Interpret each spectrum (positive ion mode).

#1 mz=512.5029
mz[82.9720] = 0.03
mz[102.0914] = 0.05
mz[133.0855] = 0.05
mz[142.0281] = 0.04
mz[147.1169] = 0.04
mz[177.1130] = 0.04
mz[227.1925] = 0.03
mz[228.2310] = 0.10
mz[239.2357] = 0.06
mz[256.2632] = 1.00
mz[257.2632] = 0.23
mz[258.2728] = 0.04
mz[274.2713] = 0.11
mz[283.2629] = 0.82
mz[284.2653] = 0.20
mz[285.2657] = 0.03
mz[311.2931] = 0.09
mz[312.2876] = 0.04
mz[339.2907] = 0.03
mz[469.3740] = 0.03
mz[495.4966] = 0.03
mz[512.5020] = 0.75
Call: Ion formula C32H66NO3+; adduct and structure open. Eluted at 3.3 min.

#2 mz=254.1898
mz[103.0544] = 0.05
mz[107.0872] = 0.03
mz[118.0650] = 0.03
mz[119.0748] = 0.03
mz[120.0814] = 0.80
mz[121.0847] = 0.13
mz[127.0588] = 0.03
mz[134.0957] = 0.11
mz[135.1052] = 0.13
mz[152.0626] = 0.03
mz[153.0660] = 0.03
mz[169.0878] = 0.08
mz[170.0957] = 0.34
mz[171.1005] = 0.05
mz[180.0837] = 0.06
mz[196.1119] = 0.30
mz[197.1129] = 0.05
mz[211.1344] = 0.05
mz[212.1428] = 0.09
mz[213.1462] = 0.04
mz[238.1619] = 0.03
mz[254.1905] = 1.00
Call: Ion formula C18H24N+; adduct and structure open. Eluted at 2.9 min.

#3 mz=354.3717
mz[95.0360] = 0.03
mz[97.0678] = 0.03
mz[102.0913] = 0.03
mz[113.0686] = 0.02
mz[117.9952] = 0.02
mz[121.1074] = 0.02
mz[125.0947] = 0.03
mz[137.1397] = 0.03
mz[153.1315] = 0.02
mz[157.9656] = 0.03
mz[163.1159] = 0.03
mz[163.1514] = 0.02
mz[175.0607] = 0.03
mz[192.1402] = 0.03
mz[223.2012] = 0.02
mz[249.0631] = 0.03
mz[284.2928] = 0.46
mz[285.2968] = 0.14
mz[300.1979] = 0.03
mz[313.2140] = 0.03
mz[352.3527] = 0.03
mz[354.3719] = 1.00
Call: Ion C23H48NO+, likely [M+H]+ of C23H47NO; structure open. Likely class: Fatty Acyls. Eluted at 11.0 min.
Candidates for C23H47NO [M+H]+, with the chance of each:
amylamine-C18:0, CCCCCCCCCCCCCCCCCC(=O)NCCCCC: 0.07
N-(3-methylbutyl)octadecanamide, CCCCCCCCCCCCCCCCCC(=O)NCCC(C)C: 0.04
not listed: 0.89

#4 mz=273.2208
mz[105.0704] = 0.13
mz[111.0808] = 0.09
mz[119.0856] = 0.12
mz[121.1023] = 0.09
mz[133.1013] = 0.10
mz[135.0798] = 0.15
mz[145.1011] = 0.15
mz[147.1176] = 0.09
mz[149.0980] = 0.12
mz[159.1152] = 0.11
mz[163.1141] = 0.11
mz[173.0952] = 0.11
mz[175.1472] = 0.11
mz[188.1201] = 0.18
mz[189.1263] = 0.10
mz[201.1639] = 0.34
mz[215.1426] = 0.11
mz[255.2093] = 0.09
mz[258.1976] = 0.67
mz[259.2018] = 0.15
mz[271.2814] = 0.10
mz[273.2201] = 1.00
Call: Ion formula C19H29O+; adduct and structure open. Eluted at 3.0 min.

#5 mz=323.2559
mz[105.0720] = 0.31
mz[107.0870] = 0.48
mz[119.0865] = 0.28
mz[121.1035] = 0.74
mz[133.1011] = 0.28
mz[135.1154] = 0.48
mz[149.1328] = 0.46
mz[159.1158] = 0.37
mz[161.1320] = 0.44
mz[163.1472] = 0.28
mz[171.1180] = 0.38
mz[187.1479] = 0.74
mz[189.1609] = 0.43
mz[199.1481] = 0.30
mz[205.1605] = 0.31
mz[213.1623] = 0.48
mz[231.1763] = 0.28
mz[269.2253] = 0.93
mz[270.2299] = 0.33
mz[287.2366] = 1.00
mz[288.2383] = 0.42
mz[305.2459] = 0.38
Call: Ion formula C20H35O3+; adduct and structure open. Eluted at 2.6 min.

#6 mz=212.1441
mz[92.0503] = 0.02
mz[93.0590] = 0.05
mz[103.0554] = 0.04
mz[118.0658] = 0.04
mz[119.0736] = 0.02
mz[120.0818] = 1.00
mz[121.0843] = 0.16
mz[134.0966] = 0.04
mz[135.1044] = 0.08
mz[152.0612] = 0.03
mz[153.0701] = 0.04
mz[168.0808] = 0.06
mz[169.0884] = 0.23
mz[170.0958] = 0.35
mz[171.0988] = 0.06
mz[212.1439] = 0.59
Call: Ion formula C15H18N+; adduct and structure open. Likely class: Benzene and substituted derivatives. Eluted at 2.6 min.

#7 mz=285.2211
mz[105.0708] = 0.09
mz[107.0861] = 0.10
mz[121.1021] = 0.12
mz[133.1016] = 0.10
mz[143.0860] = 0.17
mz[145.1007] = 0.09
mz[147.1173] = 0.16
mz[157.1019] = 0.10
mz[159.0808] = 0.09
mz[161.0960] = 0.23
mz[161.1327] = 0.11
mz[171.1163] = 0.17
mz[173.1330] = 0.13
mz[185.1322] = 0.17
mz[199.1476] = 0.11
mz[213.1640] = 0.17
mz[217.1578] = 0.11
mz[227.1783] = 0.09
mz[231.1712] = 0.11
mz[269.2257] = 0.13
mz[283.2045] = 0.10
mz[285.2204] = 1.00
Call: Ion formula C20H29O+; adduct and structure open. Eluted at 2.9 min.

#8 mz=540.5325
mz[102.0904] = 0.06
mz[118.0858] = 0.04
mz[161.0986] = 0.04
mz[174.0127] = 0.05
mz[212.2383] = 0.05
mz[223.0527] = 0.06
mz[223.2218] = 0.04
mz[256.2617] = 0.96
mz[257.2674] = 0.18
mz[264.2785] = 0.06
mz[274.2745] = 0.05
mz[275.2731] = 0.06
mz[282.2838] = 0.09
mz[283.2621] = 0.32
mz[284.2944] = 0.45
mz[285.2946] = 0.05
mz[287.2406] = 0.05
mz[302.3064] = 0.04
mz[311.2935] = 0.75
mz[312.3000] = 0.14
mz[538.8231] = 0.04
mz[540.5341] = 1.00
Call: Ion formula C34H70NO3+; adduct and structure open. Eluted at 6.9 min.

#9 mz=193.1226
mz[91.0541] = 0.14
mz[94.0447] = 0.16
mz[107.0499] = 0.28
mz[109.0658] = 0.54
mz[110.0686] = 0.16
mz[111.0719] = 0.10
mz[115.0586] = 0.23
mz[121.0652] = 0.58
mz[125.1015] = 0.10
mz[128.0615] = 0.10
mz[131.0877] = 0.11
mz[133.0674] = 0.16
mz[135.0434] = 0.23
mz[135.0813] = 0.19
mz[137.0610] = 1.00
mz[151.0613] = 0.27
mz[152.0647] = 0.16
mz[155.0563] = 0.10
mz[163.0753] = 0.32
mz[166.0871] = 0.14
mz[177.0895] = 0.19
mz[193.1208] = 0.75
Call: Ion formula C12H17O2+; adduct and structure open. Eluted at 2.2 min.

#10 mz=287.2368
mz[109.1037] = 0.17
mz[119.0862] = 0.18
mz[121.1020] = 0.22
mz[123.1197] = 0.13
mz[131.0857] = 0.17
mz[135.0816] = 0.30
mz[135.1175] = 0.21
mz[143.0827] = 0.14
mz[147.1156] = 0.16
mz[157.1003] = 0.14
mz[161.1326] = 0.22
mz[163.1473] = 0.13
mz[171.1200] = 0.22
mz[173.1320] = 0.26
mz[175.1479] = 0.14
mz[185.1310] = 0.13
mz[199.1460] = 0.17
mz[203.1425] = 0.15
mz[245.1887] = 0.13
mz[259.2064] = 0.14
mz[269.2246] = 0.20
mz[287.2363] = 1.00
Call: Ion formula C20H31O+; adduct and structure open. Eluted at 3.3 min.

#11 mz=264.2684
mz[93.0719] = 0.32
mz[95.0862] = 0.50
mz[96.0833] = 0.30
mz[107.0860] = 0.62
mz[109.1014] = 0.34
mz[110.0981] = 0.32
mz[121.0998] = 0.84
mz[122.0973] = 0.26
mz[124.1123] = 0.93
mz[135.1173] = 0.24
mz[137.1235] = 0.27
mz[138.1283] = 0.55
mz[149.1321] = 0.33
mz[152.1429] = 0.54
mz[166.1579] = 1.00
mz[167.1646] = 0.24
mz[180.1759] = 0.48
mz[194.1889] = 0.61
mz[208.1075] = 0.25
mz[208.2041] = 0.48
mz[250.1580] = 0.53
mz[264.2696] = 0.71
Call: Ion C18H34N+, likely [M+H]+ of C18H33N; structure open. Eluted at 2.8 min.
Candidates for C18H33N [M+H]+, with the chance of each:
octadec-10-enenitrile, CCCCCCCC=CCCCCCCCCC#N: 0.25
not listed: 0.75

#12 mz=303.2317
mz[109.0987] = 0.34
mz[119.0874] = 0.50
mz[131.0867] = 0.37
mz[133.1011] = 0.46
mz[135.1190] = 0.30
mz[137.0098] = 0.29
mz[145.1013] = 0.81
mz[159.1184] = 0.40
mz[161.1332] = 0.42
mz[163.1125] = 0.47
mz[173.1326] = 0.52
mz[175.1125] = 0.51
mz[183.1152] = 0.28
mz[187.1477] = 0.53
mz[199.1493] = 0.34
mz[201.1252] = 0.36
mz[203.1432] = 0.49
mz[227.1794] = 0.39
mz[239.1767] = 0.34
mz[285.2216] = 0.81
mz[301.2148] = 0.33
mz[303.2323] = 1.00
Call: Ion formula C20H31O2+; adduct and structure open. Eluted at 2.5 min.

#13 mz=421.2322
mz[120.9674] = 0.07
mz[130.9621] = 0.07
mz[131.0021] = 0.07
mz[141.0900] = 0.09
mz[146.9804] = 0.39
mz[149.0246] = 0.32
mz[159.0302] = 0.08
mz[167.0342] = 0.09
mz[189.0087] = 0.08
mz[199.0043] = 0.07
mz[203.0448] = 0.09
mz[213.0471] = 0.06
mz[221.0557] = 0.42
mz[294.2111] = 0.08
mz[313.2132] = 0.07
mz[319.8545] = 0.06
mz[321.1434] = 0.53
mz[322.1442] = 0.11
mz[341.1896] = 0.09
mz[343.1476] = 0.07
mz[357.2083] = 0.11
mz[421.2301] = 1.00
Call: Tri(butoxyethyl)phosphate, CCCCOCCOP(=O)(OCCOCCCC)OCCOCCCC or a close isomer (C18H39O7P, [M+Na]+). Likely class: Organic phosphoric acids and derivatives. Eluted at 14.5 min.
Candidates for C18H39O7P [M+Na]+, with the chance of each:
Tri(butoxyethyl)phosphate, CCCCOCCOP(=O)(OCCOCCCC)OCCOCCCC: 0.44
tris(6-hydroxyhexyl) phosphate, O=P(OCCCCCCO)(OCCCCCCO)OCCCCCCO: 0.20
tris[2-(2-methylpropoxy)ethyl] phosphate, CC(C)COCCOP(=O)(OCCOCC(C)C)OCCOCC(C)C: 0.15
not listed: 0.21

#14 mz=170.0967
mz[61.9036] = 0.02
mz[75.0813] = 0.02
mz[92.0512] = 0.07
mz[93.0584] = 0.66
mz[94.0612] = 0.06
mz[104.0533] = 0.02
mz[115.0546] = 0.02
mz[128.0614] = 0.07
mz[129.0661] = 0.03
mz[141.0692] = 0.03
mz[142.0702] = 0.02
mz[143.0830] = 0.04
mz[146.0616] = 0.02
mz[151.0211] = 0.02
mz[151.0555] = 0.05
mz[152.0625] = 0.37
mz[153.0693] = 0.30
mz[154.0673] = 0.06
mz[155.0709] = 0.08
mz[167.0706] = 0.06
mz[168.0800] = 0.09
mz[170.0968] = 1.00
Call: Ion formula C12H12N+; adduct and structure open. Likely class: Benzene and substituted derivatives. Eluted at 2.3 min.

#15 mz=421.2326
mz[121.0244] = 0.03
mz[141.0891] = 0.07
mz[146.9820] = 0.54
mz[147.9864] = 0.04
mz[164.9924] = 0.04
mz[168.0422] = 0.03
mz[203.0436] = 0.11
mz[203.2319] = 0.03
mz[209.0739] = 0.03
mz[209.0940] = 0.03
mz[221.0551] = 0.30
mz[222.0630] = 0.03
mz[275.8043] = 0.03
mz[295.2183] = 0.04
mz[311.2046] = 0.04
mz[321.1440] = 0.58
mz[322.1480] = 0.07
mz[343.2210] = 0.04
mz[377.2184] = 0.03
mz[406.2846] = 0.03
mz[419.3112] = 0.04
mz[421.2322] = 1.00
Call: Ion C18H39NaO7P+, likely [M+Na]+ of C18H39O7P; structure open. Likely class: Organic phosphoric acids and derivatives. Eluted at 2.5 min.
Candidates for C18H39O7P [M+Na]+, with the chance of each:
Tri(butoxyethyl)phosphate, CCCCOCCOP(=O)(OCCOCCCC)OCCOCCCC: 0.16
not listed: 0.84

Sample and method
Organism: Homo sapiens
Instrument: maXis
Study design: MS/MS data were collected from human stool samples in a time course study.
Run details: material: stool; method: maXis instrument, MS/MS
Dataset: Human Stool Study from Human Stool
